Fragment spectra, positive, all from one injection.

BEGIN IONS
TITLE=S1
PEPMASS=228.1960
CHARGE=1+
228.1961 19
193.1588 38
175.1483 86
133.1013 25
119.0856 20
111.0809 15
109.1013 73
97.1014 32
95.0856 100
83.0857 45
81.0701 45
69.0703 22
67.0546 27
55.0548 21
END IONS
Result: Composition C13H26NO2+; not identified further. Likely class: Fatty Acyls. Eluted at 588 s.
Assigned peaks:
- 55.0548 C4H7+
- 67.0546 C5H7+
- 69.0703 C5H9+
- 81.0701 C6H9+
- 83.0857 C6H11+
- 95.0856 C7H11+
- 97.1014 C7H13+
- 109.1013 C8H13+
- 111.0809 C7H11O+
- 119.0856 C9H11+
- 133.1013 C10H13+ (loss of C3H13NO2)
- 175.1483 C13H19+ (loss of 2 H2O + NH3)
- 193.1588 C13H21O+ (loss of H2O + NH3)
- 228.1961 precursor

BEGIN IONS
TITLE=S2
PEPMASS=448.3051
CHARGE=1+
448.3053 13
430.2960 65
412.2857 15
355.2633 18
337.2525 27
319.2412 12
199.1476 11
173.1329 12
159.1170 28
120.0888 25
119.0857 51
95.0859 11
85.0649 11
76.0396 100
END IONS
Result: Composition C26H42NO5+; not identified further. Likely class: Steroids and steroid derivatives. Eluted at 588 s.
Assigned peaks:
- 76.0396 C2H6NO2+
- 85.0649 C5H9O+
- 95.0859 C7H11+
- 119.0857 C9H11+
- 159.1170 C12H15+
- 173.1329 C13H17+
- 199.1476 C15H19+
- 337.2525 C24H33O+
- 355.2633 C24H35O2+ (loss of C2H7NO3)
- 412.2857 C26H38NO3+ (loss of 2 H2O)
- 430.2960 C26H40NO4+ (loss of H2O)
- 448.3053 precursor

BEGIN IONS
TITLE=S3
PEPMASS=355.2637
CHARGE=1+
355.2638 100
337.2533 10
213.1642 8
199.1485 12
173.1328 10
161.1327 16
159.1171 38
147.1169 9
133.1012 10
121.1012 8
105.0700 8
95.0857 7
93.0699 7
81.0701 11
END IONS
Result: Composition C24H35O2+; not identified further. Likely class: Steroids and steroid derivatives. Eluted at 605 s.
Assigned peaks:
- 81.0701 C6H9+
- 93.0699 C7H9+
- 95.0857 C7H11+
- 105.0700 C8H9+
- 121.1012 C9H13+
- 133.1012 C10H13+
- 147.1169 C11H15+
- 159.1171 C12H15+
- 161.1327 C12H17+
- 173.1328 C13H17+
- 199.1485 C15H19+
- 213.1642 C16H21+
- 337.2533 C24H33O+ (loss of H2O)
- 355.2638 precursor

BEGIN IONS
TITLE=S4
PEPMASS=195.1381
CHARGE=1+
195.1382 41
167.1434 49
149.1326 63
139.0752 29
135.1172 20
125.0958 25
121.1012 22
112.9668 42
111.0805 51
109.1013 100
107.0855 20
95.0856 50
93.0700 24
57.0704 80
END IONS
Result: Composition C12H19O2+; not identified further. Eluted at 608 s.
Assigned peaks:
- 57.0704 C4H9+
- 93.0700 C7H9+
- 95.0856 C7H11+
- 107.0855 C8H11+ (loss of C4H8O2)
- 109.1013 C8H13+ (loss of C4H6O2)
- 111.0805 C7H11O+ (loss of C5H8O)
- 121.1012 C9H13+ (loss of C3H6O2)
- 125.0958 C8H13O+ (loss of C4H6O)
- 135.1172 C10H15+ (loss of C2H4O2)
- 139.0752 C8H11O2+ (loss of C4H8)
- 149.1326 C11H17+ (loss of CH2O2)
- 167.1434 C11H19O+ (loss of CO)
- 195.1382 precursor

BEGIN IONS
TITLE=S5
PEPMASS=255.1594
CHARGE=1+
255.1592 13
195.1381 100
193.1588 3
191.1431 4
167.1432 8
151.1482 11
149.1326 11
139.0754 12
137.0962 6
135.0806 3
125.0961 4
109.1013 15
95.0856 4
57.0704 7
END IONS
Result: Composition C14H23O4+; not identified further. Eluted at 611 s.
Assigned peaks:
- 57.0704 C4H9+
- 95.0856 C7H11+
- 109.1013 C8H13+
- 137.0962 C9H13O+
- 139.0754 C8H11O2+
- 149.1326 C11H17+
- 151.1482 C11H19+
- 167.1432 C11H19O+ (loss of C3H4O3)
- 195.1381 C12H19O2+ (loss of C2H4O2)
- 255.1592 precursor

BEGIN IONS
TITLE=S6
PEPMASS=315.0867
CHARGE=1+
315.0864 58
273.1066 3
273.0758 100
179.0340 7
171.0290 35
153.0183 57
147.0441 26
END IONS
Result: Likely formula C17H14O6 ([M+H]+, ion C17H15O6+). Likely class: Flavonoids. Eluted at 624 s.
Assigned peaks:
- 147.0441 C9H7O2+
- 153.0183 C7H5O4+
- 171.0290 C7H7O5+
- 179.0340 C9H7O4+
- 273.0758 C15H13O5+ (loss of C2H2O)
- 315.0864 precursor

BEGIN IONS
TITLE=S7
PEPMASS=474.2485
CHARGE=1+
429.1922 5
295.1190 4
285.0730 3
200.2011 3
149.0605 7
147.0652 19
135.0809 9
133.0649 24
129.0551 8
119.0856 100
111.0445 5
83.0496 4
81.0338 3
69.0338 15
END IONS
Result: No annotation. Eluted at 627 s.

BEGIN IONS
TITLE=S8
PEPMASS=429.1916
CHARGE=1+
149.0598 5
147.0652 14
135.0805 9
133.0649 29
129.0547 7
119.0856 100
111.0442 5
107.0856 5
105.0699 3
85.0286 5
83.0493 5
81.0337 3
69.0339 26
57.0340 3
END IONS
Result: Composition C24H29O7+; not identified further. Eluted at 633 s.
Assigned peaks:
- 69.0339 C4H5O+
- 83.0493 C5H7O+
- 85.0286 C4H5O2+
- 107.0856 C8H11+
- 111.0442 C6H7O2+
- 119.0856 C9H11+
- 129.0547 C6H9O3+
- 133.0649 C9H9O+
- 135.0805 C9H11O+
- 147.0652 C6H11O4+
- 149.0598 C9H9O2+

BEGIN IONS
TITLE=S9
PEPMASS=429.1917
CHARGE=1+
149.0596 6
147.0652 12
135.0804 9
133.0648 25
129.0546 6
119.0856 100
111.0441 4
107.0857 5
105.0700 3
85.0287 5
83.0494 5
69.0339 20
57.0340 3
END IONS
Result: Composition C24H29O7+; not identified further. Eluted at 655 s.
Assigned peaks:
- 69.0339 C4H5O+
- 83.0494 C5H7O+
- 85.0287 C4H5O2+
- 107.0857 C8H11+
- 111.0441 C6H7O2+
- 119.0856 C9H11+
- 129.0546 C6H9O3+
- 133.0648 C9H9O+
- 135.0804 C9H11O+
- 147.0652 C6H11O4+
- 149.0596 C9H9O2+

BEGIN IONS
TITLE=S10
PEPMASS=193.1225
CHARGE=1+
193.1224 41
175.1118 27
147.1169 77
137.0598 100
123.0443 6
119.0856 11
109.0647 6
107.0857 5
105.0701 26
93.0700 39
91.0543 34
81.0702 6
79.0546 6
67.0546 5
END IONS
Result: Composition C12H17O2+; not identified further. Eluted at 658 s.
Assigned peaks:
- 67.0546 C5H7+
- 79.0546 C6H7+
- 81.0702 C6H9+
- 91.0543 C7H7+
- 93.0700 C7H9+
- 105.0701 C8H9+ (loss of C4H8O2)
- 107.0857 C8H11+ (loss of C4H6O2)
- 109.0647 C7H9O+ (loss of C5H8O)
- 119.0856 C9H11+ (loss of C3H6O2)
- 123.0443 C7H7O2+ (loss of C5H10)
- 137.0598 C8H9O2+ (loss of C4H8)
- 147.1169 C11H15+ (loss of CH2O2)
- 175.1118 C12H15O+ (loss of H2O)
- 193.1224 precursor

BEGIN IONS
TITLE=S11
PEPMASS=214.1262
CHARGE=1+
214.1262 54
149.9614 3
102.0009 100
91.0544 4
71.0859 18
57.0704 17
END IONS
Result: Composition C11H20NOS+; not identified further. Eluted at 663 s.
Assigned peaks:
- 57.0704 C4H9+
- 71.0859 C5H11+
- 91.0544 C7H7+
- 102.0009 C3H4NOS+
- 214.1262 precursor

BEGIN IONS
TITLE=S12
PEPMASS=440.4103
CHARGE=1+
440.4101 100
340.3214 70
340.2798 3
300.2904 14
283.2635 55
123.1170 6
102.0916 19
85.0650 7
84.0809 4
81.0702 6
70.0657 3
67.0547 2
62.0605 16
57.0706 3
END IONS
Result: Likely formula C27H53NO3 ([M+H]+, ion C27H54NO3+). Likely class: Fatty Acyls. Eluted at 667 s.
Structure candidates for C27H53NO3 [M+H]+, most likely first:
- 20% CCCCCCCCCCCCCCCC(=O)OCCN1C(C)(C)CC(O)CC1(C)C (in silico)
- 80% other
Assigned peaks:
- 57.0706 C4H9+
- 62.0605 C2H8NO+
- 70.0657 C4H8N+
- 81.0702 C6H9+
- 84.0809 C5H10N+
- 85.0650 C5H9O+
- 102.0916 C5H12NO+
- 123.1170 C9H15+
- 283.2635 C18H35O2+
- 300.2904 C18H38NO2+
- 340.3214 C21H42NO2+
- 440.4101 precursor

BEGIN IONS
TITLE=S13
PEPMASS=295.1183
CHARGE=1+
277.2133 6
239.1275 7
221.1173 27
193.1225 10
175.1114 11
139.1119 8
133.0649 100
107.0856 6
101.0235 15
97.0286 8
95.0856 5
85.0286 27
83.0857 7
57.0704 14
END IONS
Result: Composition C15H19O6+; not identified further. Eluted at 673 s.
Assigned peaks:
- 57.0704 C4H9+
- 83.0857 C6H11+
- 85.0286 C4H5O2+
- 95.0856 C7H11+
- 97.0286 C5H5O2+
- 101.0235 C4H5O3+
- 107.0856 C8H11+
- 133.0649 C9H9O+
- 139.1119 C9H15O+
- 175.1114 C12H15O+
- 193.1225 C12H17O2+
- 221.1173 C13H17O3+ (loss of C2H2O3)
- 239.1275 C13H19O4+ (loss of C2O2)

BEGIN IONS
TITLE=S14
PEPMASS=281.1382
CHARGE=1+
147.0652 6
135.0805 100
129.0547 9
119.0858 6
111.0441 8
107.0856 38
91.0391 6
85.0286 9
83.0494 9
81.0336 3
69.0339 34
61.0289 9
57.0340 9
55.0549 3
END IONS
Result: Composition C15H21O5+; not identified further. Eluted at 674 s.
Structure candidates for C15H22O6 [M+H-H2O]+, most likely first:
- 27% Cc1ccc(C2OC(CO)C(O)C(C(O)CO)O2)cc1C
- 9% Cc1ccc(C2OCC(O)C(C(O)C(O)CO)O2)cc1C
- 7% Cc1ccc(C2OCC(O)C(C(O)C(O)CO)O2)c(C)c1
- 57% other
Assigned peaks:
- 57.0340 C3H5O+
- 61.0289 C2H5O2+
- 69.0339 C4H5O+
- 83.0494 C5H7O+
- 85.0286 C4H5O2+
- 91.0391 C3H7O3+
- 107.0856 C8H11+
- 111.0441 C6H7O2+
- 119.0858 C9H11+
- 129.0547 C6H9O3+
- 135.0805 C9H11O+
- 147.0652 C6H11O4+

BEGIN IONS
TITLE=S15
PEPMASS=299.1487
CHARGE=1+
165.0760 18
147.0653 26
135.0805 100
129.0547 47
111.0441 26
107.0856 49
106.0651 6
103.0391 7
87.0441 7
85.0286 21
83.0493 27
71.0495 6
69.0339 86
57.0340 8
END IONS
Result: Likely formula C15H22O6 ([M+H]+, ion C15H23O6+). Eluted at 675 s.
Structure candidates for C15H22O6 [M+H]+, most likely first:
- 14% Cc1ccc(C2OCC(O)C(C(O)C(O)CO)O2)cc1C
- 11% Cc1ccc(C2OC(CO)C(O)C(C(O)CO)O2)cc1C
- 5% Cc1ccc(C2OCC(O)C(C(O)C(O)CO)O2)c(C)c1
- 70% other
Assigned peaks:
- 57.0340 C3H5O+
- 69.0339 C4H5O+
- 71.0495 C4H7O+
- 83.0493 C5H7O+
- 85.0286 C4H5O2+
- 87.0441 C4H7O2+
- 103.0391 C4H7O3+
- 107.0856 C8H11+
- 111.0441 C6H7O2+
- 129.0547 C6H9O3+
- 135.0805 C9H11O+
- 147.0653 C6H11O4+
- 165.0760 C6H13O5+

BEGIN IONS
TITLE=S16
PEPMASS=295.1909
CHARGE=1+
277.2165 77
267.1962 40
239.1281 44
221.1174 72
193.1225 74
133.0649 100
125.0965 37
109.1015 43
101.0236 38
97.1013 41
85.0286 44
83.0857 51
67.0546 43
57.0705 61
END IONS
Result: Composition C17H27O4+; not identified further. Eluted at 675 s.
Assigned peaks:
- 57.0705 C4H9+
- 67.0546 C5H7+
- 83.0857 C6H11+
- 85.0286 C4H5O2+
- 97.1013 C7H13+
- 101.0236 C4H5O3+
- 109.1015 C8H13+
- 125.0965 C8H13O+
- 133.0649 C9H9O+
- 193.1225 C12H17O2+
- 221.1174 C13H17O3+ (loss of C4H10O)
- 239.1281 C13H19O4+ (loss of C4H8)
- 267.1962 C16H27O3+ (loss of CO)

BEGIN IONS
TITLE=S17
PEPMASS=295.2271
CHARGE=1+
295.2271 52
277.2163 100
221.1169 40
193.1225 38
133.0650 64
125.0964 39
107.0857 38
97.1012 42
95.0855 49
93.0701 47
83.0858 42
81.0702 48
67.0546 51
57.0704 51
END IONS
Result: Composition C18H31O3+; not identified further. Eluted at 676 s.
Assigned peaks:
- 57.0704 C4H9+
- 67.0546 C5H7+
- 81.0702 C6H9+
- 83.0858 C6H11+
- 93.0701 C7H9+
- 95.0855 C7H11+
- 97.1012 C7H13+
- 107.0857 C8H11+
- 125.0964 C8H13O+
- 133.0650 C9H9O+
- 193.1225 C12H17O2+
- 277.2163 C18H29O2+ (loss of H2O)
- 295.2271 precursor

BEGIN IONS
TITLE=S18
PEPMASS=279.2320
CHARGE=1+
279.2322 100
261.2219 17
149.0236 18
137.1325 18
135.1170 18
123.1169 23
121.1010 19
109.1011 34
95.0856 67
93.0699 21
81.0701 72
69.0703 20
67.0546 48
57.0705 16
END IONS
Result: Composition C18H31O2+; not identified further. Likely class: Fatty Acyls. Eluted at 676 s.
Assigned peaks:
- 57.0705 C4H9+
- 67.0546 C5H7+
- 69.0703 C5H9+
- 81.0701 C6H9+
- 93.0699 C7H9+
- 95.0856 C7H11+
- 109.1011 C8H13+
- 121.1010 C9H13+
- 123.1169 C9H15+
- 135.1170 C10H15+
- 137.1325 C10H17+
- 261.2219 C18H29O+ (loss of H2O)
- 279.2322 precursor

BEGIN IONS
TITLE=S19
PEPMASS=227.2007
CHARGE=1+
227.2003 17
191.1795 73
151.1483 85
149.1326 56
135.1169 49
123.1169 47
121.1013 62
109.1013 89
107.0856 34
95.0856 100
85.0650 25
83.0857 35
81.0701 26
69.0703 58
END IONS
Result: Likely formula C14H26O2 ([M+H]+, ion C14H27O2+). Eluted at 677 s.
Assigned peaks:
- 69.0703 C5H9+
- 81.0701 C6H9+
- 83.0857 C6H11+
- 85.0650 C5H9O+
- 95.0856 C7H11+
- 107.0856 C8H11+
- 109.1013 C8H13+
- 121.1013 C9H13+
- 123.1169 C9H15+
- 149.1326 C11H17+ (loss of C3H10O2)
- 151.1483 C11H19+ (loss of C3H8O2)
- 191.1795 C14H23+ (loss of 2 H2O)
- 227.2003 precursor

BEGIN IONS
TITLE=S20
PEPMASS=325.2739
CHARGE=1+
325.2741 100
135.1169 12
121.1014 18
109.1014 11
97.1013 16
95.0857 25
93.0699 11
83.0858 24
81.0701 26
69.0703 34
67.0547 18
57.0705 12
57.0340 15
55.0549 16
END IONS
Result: Composition C20H37O3+; not identified further. Likely class: Glycerolipids. Eluted at 685 s.
Assigned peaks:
- 55.0549 C4H7+
- 57.0340 C3H5O+
- 57.0705 C4H9+
- 67.0547 C5H7+
- 69.0703 C5H9+
- 81.0701 C6H9+
- 83.0858 C6H11+
- 93.0699 C7H9+
- 95.0857 C7H11+
- 97.1013 C7H13+
- 109.1014 C8H13+
- 121.1014 C9H13+
- 135.1169 C10H15+
- 325.2741 precursor

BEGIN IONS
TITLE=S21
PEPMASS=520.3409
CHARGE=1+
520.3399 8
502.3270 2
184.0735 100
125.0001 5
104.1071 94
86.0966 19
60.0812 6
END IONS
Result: lysophosphatidylcholine; LPC 18:2; C26H50NO7P; [M+H]+. The chain is known only by its carbons and double bonds. Eluted at 688 s.
Assigned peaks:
- 60.0812 C3H10N+
- 86.0966 C5H12N+
- 104.1071 C5H14NO+
- 125.0001 C2H6O4P+
- 184.0735 C5H15NO4P+
- 520.3399 precursor

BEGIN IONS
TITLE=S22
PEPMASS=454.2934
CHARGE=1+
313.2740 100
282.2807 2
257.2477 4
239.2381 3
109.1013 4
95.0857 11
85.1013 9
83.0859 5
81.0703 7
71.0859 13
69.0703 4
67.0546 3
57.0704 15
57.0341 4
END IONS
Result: [M+H]+ of LPE 16:0, C21H44NO7P (rule-based lipid annotation). The spectrum gives chain length, not branching or attachment site. Eluted at 691 s.
Assigned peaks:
- 57.0704 C4H9+
- 71.0859 C5H11+
- 81.0703 C6H9+
- 83.0859 C6H11+
- 85.1013 C6H13+
- 95.0857 C7H11+
- 109.1013 C8H13+
- 313.2740 C19H37O3+

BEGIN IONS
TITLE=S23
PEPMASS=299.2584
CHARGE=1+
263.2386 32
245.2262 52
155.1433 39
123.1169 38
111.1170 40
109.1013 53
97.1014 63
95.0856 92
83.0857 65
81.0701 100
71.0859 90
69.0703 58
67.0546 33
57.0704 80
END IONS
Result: Likely formula C18H34O3 ([M+H]+, ion C18H35O3+). Likely class: Fatty Acyls. Eluted at 693 s.
Structure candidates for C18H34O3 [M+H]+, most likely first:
- 46% 9-Oxooctadecanoic acid, CCCCCCCCCC(=O)CCCCCCCC(=O)O
- 5% 10-Oxooctadecanoic acid, CCCCCCCCC(=O)CCCCCCCCC(=O)O
- 4% FA 18:1+1O, CCCCCCCCC1OC1CCCCCCCC(=O)O
- 45% other
Assigned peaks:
- 57.0704 C4H9+
- 67.0546 C5H7+
- 69.0703 C5H9+
- 71.0859 C5H11+
- 81.0701 C6H9+
- 83.0857 C6H11+
- 95.0856 C7H11+
- 97.1014 C7H13+
- 109.1013 C8H13+
- 111.1170 C8H15+
- 123.1169 C9H15+
- 155.1433 C10H19O+
- 245.2262 C18H29+ (loss of 3 H2O)

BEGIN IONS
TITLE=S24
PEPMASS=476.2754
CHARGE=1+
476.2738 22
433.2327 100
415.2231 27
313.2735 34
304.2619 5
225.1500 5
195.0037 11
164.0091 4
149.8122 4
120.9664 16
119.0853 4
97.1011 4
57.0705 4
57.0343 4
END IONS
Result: C21H44NO7P, seen as [M+Na]+: LPE 16:0. Compound class: lysophosphatidylethanolamine. Eluted at 696 s.
Assigned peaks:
- 164.0091 C2H8NNaO4P+
- 195.0037 C3H9NaO6P+
- 313.2735 C19H37O3+
- 415.2231 C19H37NaO6P+ (loss of C2H7NO)
- 433.2327 C19H39NaO7P+ (loss of C2H5N)
- 476.2738 precursor

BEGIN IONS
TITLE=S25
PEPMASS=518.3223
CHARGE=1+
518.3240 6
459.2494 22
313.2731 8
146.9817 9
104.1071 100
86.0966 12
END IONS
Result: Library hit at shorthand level: LPC 16:0 | C24H50NO7P | [M+Na]+. (lysophosphatidylcholine). Eluted at 698 s.
Assigned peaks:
- 86.0966 C5H12N+
- 104.1071 C5H14NO+
- 146.9817 C2H5NaO4P+
- 313.2731 C19H37O3+
- 459.2494 C21H41NaO7P+ (loss of C3H9N)
- 518.3240 precursor

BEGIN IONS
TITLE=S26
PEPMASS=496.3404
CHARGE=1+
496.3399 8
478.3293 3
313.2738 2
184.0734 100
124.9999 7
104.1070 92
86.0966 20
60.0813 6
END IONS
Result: Level 3: LPC 16:0 | C24H50NO7P | [M+H]+. Branching and the place of the chain on the backbone are not determined. Eluted at 699 s.
Assigned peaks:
- 60.0813 C3H10N+
- 86.0966 C5H12N+
- 104.1070 C5H14NO+
- 124.9999 C2H6O4P+
- 184.0734 C5H15NO4P+
- 496.3399 precursor

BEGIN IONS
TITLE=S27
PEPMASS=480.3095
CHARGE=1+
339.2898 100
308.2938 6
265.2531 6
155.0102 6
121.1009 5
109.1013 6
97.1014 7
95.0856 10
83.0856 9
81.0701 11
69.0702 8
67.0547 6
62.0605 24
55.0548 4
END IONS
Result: LPE 18:1, C23H46NO7P, [M+H]+; lysophosphatidylethanolamine by its class-specific fragments. The chain is known only by its carbons and double bonds. Eluted at 701 s.
Assigned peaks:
- 55.0548 C4H7+
- 62.0605 C2H8NO+
- 67.0547 C5H7+
- 69.0702 C5H9+
- 81.0701 C6H9+
- 83.0856 C6H11+
- 95.0856 C7H11+
- 97.1014 C7H13+
- 109.1013 C8H13+
- 121.1009 C9H13+
- 155.0102 C3H8O5P+
- 265.2531 C18H33O+
- 339.2898 C21H39O3+

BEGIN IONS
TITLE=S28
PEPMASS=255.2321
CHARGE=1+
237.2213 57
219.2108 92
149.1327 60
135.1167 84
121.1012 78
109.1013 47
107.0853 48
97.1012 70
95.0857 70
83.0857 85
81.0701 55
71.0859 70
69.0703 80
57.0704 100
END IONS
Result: Composition C16H31O2+; not identified further. Likely class: Fatty Acyls. Eluted at 701 s.
Assigned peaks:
- 57.0704 C4H9+
- 69.0703 C5H9+
- 71.0859 C5H11+
- 81.0701 C6H9+
- 83.0857 C6H11+
- 95.0857 C7H11+
- 97.1012 C7H13+
- 107.0853 C8H11+
- 109.1013 C8H13+
- 121.1012 C9H13+
- 135.1167 C10H15+
- 219.2108 C16H27+ (loss of 2 H2O)
- 237.2213 C16H29O+ (loss of H2O)

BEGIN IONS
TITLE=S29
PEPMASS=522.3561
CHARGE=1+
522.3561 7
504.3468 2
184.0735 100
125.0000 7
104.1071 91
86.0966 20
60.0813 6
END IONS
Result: LPC 18:1, C26H52NO7P, [M+H]+; lysophosphatidylcholine by its class-specific fragments. Eluted at 707 s.
Assigned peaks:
- 60.0813 C3H10N+
- 86.0966 C5H12N+
- 104.1071 C5H14NO+
- 125.0000 C2H6O4P+
- 184.0735 C5H15NO4P+
- 522.3561 precursor

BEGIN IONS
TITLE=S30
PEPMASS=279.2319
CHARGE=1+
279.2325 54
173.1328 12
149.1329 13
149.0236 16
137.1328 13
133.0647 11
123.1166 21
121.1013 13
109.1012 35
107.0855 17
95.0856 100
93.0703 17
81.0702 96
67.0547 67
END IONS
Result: Composition C18H31O2+; not identified further. Likely class: Fatty Acyls. Eluted at 708 s.
Assigned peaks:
- 67.0547 C5H7+
- 81.0702 C6H9+
- 93.0703 C7H9+
- 95.0856 C7H11+
- 107.0855 C8H11+
- 109.1012 C8H13+
- 121.1013 C9H13+
- 123.1166 C9H15+
- 133.0647 C9H9O+
- 137.1328 C10H17+
- 149.1329 C11H17+
- 279.2325 precursor

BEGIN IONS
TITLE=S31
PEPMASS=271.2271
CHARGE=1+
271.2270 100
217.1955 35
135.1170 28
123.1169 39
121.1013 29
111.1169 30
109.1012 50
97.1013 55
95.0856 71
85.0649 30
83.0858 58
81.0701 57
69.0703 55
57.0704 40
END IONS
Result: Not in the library, but it fragments like FA 16:1 offset by +15.9949 = +O. So [M+H]+ of C16H30O3. Reads as an extra oxygen (hydroxylated or oxidized form). Treat the relationship as a lead only. Eluted at 710 s.
Assigned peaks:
- 57.0704 C4H9+
- 69.0703 C5H9+
- 81.0701 C6H9+
- 83.0858 C6H11+
- 85.0649 C5H9O+
- 95.0856 C7H11+
- 97.1013 C7H13+
- 109.1012 C8H13+
- 111.1169 C8H15+
- 121.1013 C9H13+
- 123.1169 C9H15+
- 135.1170 C10H15+
- 271.2270 precursor

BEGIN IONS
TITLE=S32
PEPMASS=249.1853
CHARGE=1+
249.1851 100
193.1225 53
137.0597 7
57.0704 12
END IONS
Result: Composition C16H25O2+; not identified further. Eluted at 710 s.
Assigned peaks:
- 57.0704 C4H9+
- 137.0597 C8H9O2+
- 193.1225 C12H17O2+ (loss of C4H8)
- 249.1851 precursor

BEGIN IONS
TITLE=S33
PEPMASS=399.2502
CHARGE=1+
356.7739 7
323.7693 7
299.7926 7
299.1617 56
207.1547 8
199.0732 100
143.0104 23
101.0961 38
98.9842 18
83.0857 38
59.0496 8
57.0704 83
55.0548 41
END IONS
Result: Composition C18H40O7P+; not identified further. Likely class: Organic phosphoric acids and derivatives. Eluted at 714 s.
Assigned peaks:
- 55.0548 C4H7+
- 57.0704 C4H9+
- 59.0496 C3H7O+
- 83.0857 C6H11+
- 98.9842 H4O4P+
- 101.0961 C6H13O+
- 143.0104 C2H8O5P+
- 199.0732 C6H16O5P+
- 299.1617 C12H28O6P+

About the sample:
Source given for the study: 818|Bacteroides thetaiotaomicron
Mass spectrometer: Q Exactive
Preparation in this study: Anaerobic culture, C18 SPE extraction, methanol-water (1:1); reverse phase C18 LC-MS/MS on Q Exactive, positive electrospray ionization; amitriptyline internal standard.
Treatment: Ketchup extract
Extract: C18 SPE, methanol-water (1:1)
Medium: PSB
Time: 0 h
Method: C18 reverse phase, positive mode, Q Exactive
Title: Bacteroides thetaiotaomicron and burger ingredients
